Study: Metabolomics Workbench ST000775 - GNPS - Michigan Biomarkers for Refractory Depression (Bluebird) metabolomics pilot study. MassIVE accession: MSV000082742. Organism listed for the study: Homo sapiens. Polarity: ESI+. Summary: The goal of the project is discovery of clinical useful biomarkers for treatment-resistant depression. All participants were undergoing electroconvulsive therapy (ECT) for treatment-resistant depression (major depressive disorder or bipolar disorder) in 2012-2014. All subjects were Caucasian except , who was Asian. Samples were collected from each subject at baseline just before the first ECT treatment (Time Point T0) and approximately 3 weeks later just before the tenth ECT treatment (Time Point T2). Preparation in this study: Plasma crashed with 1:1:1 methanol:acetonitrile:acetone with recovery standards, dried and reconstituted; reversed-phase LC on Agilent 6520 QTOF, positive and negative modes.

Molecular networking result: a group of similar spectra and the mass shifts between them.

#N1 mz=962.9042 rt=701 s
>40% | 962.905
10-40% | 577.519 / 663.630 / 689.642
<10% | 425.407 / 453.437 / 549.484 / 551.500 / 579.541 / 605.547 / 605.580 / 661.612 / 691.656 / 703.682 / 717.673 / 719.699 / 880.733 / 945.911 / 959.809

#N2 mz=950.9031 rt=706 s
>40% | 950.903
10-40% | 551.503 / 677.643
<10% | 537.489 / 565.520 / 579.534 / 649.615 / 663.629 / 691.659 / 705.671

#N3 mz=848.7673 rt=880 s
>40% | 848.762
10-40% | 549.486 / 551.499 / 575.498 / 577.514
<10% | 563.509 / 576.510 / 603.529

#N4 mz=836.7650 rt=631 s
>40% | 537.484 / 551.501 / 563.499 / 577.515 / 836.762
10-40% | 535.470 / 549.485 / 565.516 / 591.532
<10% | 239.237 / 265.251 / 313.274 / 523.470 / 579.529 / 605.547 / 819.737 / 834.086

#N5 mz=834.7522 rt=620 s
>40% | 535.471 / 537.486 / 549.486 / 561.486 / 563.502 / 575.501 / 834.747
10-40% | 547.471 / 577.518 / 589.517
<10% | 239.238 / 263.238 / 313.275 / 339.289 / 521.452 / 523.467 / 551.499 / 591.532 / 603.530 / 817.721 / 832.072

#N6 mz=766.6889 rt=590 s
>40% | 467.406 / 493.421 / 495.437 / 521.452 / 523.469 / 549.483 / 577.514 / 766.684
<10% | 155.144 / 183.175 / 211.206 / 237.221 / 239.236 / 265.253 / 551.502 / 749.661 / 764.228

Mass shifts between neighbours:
N4 vs N5: delta m/z 2.013, +H2
N1 vs N4: delta m/z 126.139, +C9H18
N4 vs N6: delta m/z 70.076, +C5H10
N2 vs N4: delta m/z 114.138, +C8H18
N3 vs N4: delta m/z 12.002, +C

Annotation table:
N4: triacylglycerol; TG 49:1; C52H98O6; [M+NH4]+. Only the total of carbons and double bonds is known.
N5: Lipid: TG 49:2 (C52H96O6, [M+NH4]+).
N1: Level 3: TG 58:1 | C61H116O6 | [M+NH4]+.
N6: Level 3: TG 44:1 | C47H88O6 | [M+NH4]+.
N2: Tentative: TG 57:0 (C60H116O6, [M+NH4]+). Sum composition; the individual chains are not resolved.
N3: TG 50:2, C53H98O6, [M+NH4]+ (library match).
